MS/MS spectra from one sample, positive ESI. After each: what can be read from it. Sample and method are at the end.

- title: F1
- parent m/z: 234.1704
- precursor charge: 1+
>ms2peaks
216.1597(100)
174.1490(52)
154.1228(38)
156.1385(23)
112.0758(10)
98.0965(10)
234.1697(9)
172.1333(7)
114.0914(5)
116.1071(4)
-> Likely formula C11H23NO4 ([M+H]+, ion C11H24NO4+). (p = 0.97). RT 57 s.
Annotated peaks: m/z 98.0965 C6H12N+; m/z 112.0758 C6H10NO+; m/z 114.0914 C6H12NO+; m/z 116.1071 C6H14NO+; m/z 154.1228 C9H16NO+; m/z 156.1385 C9H18NO+; m/z 172.1333 C9H18NO2+; m/z 174.1490 C9H20NO2+; m/z 216.1597 C11H22NO3+; m/z 234.1697 C11H24NO4+ (precursor)

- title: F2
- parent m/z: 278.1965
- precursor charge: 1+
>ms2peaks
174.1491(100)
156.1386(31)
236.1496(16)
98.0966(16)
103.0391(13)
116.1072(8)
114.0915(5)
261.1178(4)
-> The ion is C13H28NO5+. Likely class: Carboxylic acids and derivatives. (p = 0.97). RT 59 s.
Annotated peaks: m/z 98.0966 C6H12N+; m/z 103.0391 C4H7O3+; m/z 114.0915 C6H12NO+; m/z 116.1072 C6H14NO+; m/z 156.1386 C9H18NO+; m/z 174.1491 C9H20NO2+; m/z 236.1496 C10H22NO5+

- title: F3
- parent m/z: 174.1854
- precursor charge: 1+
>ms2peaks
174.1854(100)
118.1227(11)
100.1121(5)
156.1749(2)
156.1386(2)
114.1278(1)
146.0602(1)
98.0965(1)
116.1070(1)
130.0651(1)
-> Likely formula C10H23NO ([M+H]+, ion C10H24NO+). Likely class: Organonitrogen compounds. (p = 1.00). RT 61 s.
Ranked candidates for C10H23NO [M+H]+: 2-(dibutylamino)ethanol, CCCCN(CCO)CCCC (0.39); not listed (0.61)
Annotated peaks: m/z 100.1121 C6H14N+; m/z 114.1278 C7H16N+; m/z 116.1070 C6H14NO+; m/z 118.1227 C6H16NO+; m/z 156.1749 C10H22N+; m/z 174.1854 C10H24NO+ (precursor)

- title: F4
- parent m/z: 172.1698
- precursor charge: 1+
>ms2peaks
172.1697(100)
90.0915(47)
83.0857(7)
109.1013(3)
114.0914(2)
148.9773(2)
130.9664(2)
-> Likely formula C10H21NO ([M+H]+, ion C10H22NO+). (p = 0.95). RT 63 s.
Annotated peaks: m/z 83.0857 C6H11+; m/z 90.0915 C4H12NO+; m/z 109.1013 C8H13+; m/z 114.0914 C6H12NO+; m/z 172.1697 C10H22NO+ (precursor)

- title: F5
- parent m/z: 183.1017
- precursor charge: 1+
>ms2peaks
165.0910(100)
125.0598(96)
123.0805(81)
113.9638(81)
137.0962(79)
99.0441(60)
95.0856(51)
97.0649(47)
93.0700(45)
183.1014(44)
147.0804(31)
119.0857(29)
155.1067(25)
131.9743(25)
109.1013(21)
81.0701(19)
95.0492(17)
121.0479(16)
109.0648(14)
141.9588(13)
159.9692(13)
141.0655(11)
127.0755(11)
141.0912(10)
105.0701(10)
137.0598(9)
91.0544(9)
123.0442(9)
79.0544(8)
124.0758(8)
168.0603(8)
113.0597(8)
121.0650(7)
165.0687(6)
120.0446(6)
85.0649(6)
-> The ion is C10H15O3+. (p = 1.00). RT 63 s.
Annotated peaks: m/z 79.0544 C6H7+; m/z 81.0701 C6H9+; m/z 85.0649 C5H9O+; m/z 91.0544 C7H7+; m/z 93.0700 C7H9+; m/z 95.0492 C6H7O+; m/z 95.0856 C7H11+; m/z 97.0649 C6H9O+; m/z 99.0441 C5H7O2+; m/z 105.0701 C8H9+; m/z 109.0648 C7H9O+; m/z 109.1013 C8H13+; m/z 113.0597 C6H9O2+; m/z 119.0857 C9H11+; m/z 121.0650 C8H9O+; m/z 123.0442 C7H7O2+; m/z 123.0805 C8H11O+; m/z 125.0598 C7H9O2+; m/z 127.0755 C7H11O2+; m/z 137.0598 C8H9O2+; m/z 137.0962 C9H13O+; m/z 141.0912 C8H13O2+; m/z 147.0804 C10H11O+; m/z 155.1067 C9H15O2+; m/z 165.0910 C10H13O2+; m/z 183.1014 C10H15O3+ (precursor)

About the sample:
Source given for the study: environmental samples
Instrument: Q Exactive
Study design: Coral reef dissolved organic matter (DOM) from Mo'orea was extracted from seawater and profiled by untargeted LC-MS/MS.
Method: Q Exactive LC-MS/MS, PPL extract
Material: seawater DOM (PPL extract)
Setting: coral reef, Mo'orea
Dataset: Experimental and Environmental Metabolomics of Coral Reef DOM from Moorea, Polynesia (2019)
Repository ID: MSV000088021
